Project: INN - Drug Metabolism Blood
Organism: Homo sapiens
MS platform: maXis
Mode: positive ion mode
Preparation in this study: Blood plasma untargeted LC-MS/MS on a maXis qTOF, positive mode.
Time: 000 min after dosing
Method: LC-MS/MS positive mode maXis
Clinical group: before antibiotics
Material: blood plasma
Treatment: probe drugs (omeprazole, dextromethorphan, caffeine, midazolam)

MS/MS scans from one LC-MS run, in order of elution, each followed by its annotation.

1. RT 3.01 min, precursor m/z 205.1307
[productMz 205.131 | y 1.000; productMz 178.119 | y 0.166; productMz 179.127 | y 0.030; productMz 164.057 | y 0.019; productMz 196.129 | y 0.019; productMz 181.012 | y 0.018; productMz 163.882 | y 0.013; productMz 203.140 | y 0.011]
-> Composition C10H18N2NaO+; not identified further.
Annotated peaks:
- 205.131 C10H18N2NaO+ precursor
- 178.119 C9H17NNaO+ (loss of HCN)

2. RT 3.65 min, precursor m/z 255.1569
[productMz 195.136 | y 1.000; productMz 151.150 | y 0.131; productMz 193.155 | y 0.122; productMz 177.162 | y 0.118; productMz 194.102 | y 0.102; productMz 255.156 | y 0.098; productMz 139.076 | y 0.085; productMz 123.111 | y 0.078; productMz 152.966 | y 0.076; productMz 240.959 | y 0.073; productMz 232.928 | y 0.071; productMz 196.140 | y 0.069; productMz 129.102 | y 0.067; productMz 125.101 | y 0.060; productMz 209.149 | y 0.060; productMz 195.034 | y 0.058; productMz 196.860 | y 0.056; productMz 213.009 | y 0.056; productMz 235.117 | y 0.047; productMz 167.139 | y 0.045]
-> Composition C12H24NaO4+; not identified further.
Annotated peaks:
- 255.156 C12H24NaO4+ precursor
- 195.136 C10H20NaO2+ (loss of C2H4O2)
- 193.155 C11H22NaO+ (loss of CH2O3)
- 167.139 C9H20NaO+ (loss of C3H4O3)
- 151.150 C11H19+ (loss of CH5NaO4)
- 139.076 C8H11O2+ (loss of C4H13NaO2)

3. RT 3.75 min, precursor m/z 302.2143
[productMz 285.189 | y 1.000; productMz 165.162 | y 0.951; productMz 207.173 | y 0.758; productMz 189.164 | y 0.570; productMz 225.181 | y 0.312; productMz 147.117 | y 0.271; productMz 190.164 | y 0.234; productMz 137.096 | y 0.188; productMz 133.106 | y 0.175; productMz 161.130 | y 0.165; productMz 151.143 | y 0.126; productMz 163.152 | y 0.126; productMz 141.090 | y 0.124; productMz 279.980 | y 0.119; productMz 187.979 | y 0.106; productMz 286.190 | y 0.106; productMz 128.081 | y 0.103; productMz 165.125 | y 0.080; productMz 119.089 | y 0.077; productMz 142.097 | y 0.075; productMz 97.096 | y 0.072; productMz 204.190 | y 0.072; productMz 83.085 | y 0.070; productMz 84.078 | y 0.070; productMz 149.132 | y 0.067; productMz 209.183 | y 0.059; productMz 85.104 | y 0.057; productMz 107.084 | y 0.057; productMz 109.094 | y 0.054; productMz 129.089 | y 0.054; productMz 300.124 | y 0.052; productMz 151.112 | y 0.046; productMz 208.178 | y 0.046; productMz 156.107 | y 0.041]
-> Composition C16H32NO2S+; not identified further.
Annotated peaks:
- 285.189 C16H29O2S+ (loss of NH3)
- 207.173 C14H23O+ (loss of C2H9NOS)
- 190.164 C10H24NS+ (loss of C6H8O2)
- 189.164 C14H21+ (loss of C2H11NO2S)
- 151.112 C10H15O+ (loss of C6H17NOS)
- 149.132 C11H17+ (loss of C5H15NO2S)
- 147.117 C11H15+ (loss of C5H17NO2S)
- 141.090 C8H13O2+ (loss of C8H19NS)
- 137.096 C9H13O+ (loss of C7H19NOS)
- 133.106 C7H17S+ (loss of C9H15NO2)
- 119.089 C6H15S+ (loss of C10H17NO2)
- 107.084 C8H11+ (loss of C8H21NO2S)
- 83.085 C6H11+

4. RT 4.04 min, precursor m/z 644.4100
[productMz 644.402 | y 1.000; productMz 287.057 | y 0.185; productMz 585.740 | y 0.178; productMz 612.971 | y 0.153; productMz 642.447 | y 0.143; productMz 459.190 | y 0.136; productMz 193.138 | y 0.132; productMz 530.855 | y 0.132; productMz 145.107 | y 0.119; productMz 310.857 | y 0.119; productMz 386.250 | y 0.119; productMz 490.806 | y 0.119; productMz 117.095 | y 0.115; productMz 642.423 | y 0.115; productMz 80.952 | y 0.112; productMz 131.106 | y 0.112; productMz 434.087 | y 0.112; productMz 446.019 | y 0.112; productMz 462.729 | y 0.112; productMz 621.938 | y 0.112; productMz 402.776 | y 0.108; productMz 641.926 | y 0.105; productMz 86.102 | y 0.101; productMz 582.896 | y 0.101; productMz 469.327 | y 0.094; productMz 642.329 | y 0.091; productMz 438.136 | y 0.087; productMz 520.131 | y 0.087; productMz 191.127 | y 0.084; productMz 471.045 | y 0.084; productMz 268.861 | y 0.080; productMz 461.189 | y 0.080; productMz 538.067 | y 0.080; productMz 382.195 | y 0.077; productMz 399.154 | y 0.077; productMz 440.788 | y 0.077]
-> Not annotated.

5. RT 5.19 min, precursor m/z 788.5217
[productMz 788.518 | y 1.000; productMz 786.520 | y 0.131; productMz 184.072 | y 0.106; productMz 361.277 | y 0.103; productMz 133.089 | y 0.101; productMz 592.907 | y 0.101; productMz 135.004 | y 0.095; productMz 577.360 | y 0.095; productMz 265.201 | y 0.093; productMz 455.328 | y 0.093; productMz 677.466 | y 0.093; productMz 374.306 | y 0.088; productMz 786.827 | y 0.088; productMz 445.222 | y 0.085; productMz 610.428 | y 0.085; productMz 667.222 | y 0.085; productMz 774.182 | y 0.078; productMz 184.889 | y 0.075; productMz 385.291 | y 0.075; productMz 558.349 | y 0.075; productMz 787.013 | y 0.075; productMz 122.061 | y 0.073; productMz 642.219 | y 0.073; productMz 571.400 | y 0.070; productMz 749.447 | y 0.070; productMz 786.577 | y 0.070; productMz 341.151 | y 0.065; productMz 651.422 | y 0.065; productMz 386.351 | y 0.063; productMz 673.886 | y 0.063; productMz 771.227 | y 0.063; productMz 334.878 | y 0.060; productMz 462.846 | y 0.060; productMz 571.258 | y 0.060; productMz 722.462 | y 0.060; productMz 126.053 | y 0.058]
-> Precursor ion composition C45H75NO8P+; no structure assigned.
Annotated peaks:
- 788.518 C45H75NO8P+ precursor
- 722.462 C43H65NO6P+ (loss of C2H10O2)
- 677.466 C43H66O4P+ (loss of C2H9NO4)
- 455.328 C26H48O4P+
- 374.306 C24H40NO2+
- 265.201 C13H29O5+
- 184.072 C5H15NO4P+
- 122.061 C7H8NO+

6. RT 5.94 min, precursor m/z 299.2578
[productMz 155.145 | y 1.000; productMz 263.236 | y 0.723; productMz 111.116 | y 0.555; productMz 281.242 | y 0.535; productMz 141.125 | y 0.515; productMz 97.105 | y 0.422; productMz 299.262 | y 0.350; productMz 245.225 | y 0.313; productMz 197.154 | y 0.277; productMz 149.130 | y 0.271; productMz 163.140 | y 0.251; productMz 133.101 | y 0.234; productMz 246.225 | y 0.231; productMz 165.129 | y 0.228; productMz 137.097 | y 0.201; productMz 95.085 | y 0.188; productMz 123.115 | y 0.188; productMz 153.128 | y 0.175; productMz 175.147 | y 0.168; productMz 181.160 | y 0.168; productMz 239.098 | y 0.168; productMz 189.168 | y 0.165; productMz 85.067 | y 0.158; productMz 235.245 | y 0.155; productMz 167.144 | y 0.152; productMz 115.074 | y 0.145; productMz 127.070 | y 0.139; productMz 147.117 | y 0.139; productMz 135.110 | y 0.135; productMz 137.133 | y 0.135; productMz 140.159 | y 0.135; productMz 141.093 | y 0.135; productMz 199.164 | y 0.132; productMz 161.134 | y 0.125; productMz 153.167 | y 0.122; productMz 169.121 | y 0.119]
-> Composition C18H35O3+; not identified further.
Annotated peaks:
- 263.236 C18H31O+ (loss of 2 H2O)
- 245.225 C18H29+ (loss of 3 H2O)
- 197.154 C12H21O2+ (loss of C6H14O)
- 181.160 C12H21O+ (loss of C6H14O2)
- 169.121 C10H17O2+ (loss of C8H18O)
- 167.144 C11H19O+ (loss of C7H16O2)
- 161.134 C12H17+ (loss of C6H18O3)
- 155.145 C10H19O+ (loss of C8H16O2)
- 153.128 C10H17O+ (loss of C8H18O2)
- 147.117 C11H15+ (loss of C7H20O3)
- 141.093 C8H13O2+ (loss of C10H22O)
- 137.133 C10H17+ (loss of C8H18O3)
- 137.097 C9H13O+ (loss of C9H22O2)
- 133.101 C10H13+ (loss of C8H22O3)
- 115.074 C6H11O2+ (loss of C12H24O)
- 111.116 C8H15+ (loss of C10H20O3)
- 95.085 C7H11+

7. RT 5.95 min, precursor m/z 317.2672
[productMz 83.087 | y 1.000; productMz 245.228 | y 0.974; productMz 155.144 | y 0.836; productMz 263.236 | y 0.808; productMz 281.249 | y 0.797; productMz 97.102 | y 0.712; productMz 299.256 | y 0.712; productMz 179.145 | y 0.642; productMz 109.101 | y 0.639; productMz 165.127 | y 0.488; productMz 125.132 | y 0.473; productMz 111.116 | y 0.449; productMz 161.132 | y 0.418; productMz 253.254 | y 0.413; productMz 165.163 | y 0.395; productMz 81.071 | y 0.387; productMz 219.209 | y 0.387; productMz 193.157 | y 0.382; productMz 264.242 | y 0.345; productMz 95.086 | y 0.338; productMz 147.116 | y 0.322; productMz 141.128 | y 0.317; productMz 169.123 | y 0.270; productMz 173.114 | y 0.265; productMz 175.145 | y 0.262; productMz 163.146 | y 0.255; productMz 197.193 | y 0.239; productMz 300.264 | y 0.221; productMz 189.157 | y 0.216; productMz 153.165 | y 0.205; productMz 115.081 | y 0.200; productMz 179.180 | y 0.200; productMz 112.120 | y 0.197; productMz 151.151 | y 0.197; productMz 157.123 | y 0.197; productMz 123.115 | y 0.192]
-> Tentative composition C18H37O4+. Likely class: Fatty Acyls.
Annotated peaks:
- 299.256 C18H35O3+ (loss of H2O)
- 281.249 C18H33O2+ (loss of 2 H2O)
- 263.236 C18H31O+ (loss of 3 H2O)
- 253.254 C17H33O+ (loss of CH2O2 + H2O)
- 245.228 C18H29+ (loss of H8O4)
- 219.209 C16H27+ (loss of C2H10O4)
- 169.123 C10H17O2+ (loss of C8H20O2)
- 165.163 C12H21+ (loss of C6H16O4)
- 165.127 C11H17O+ (loss of C7H20O3)
- 161.132 C12H17+ (loss of C6H20O4)
- 157.123 C9H17O2+ (loss of C9H20O2)
- 155.144 C10H19O+ (loss of C8H18O3)
- 153.165 C11H21+ (loss of C7H16O4)
- 147.116 C11H15+ (loss of C7H22O4)
- 141.128 C9H17O+ (loss of C9H20O3)
- 125.132 C9H17+ (loss of C9H20O4)
- 111.116 C8H15+
- 109.101 C8H13+
- 97.102 C7H13+
- 95.086 C7H11+
- 83.087 C6H11+
- 81.071 C6H9+

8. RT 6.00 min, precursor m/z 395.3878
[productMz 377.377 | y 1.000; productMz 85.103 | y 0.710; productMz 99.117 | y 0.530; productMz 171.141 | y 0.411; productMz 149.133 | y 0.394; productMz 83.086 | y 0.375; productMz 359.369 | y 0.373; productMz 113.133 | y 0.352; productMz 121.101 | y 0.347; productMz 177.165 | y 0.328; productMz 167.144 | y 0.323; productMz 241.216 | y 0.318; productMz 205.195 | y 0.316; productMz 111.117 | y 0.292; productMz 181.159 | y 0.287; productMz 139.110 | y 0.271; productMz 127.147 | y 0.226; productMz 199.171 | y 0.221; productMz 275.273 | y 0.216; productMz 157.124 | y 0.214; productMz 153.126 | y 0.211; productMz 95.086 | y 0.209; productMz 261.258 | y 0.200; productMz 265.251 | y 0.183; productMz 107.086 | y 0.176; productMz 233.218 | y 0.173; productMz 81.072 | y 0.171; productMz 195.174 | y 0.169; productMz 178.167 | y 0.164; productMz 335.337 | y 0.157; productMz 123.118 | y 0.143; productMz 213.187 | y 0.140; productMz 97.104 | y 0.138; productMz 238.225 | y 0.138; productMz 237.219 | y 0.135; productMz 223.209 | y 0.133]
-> Tentative composition C26H51O2+.
Annotated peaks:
- 377.377 C26H49O+ (loss of H2O)
- 359.369 C26H47+ (loss of 2 H2O)
- 265.251 C18H33O+ (loss of C8H18O)
- 241.216 C15H29O2+ (loss of C11H22)
- 237.219 C16H29O+ (loss of C10H22O)
- 213.187 C13H25O2+ (loss of C13H26)
- 205.195 C15H25+ (loss of C11H26O2)
- 199.171 C12H23O2+ (loss of C14H28)
- 195.174 C13H23O+
- 181.159 C12H21O+
- 177.165 C13H21+
- 167.144 C11H19O+
- 157.124 C9H17O2+
- 153.126 C10H17O+
- 149.133 C11H17+
- 139.110 C9H15O+
- 127.147 C9H19+
- 123.118 C9H15+
- 121.101 C9H13+
- 113.133 C8H17+
- 111.117 C8H15+
- 107.086 C8H11+
- 99.117 C7H15+
- 95.086 C7H11+
- 85.103 C6H13+
- 83.086 C6H11+
Chance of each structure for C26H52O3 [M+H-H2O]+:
- 20-hydroxyhexacosanoic acid, CCCCCCC(O)CCCCCCCCCCCCCCCCCCC(=O)O (0.05)
- 9-hydroxyhexacosanoic acid, CCCCCCCCCCCCCCCCCC(O)CCCCCCCC(=O)O (0.03)
- 25-hydroxyhexacosanoic acid, CC(O)CCCCCCCCCCCCCCCCCCCCCCCC(=O)O (0.03)
- something else (0.89)
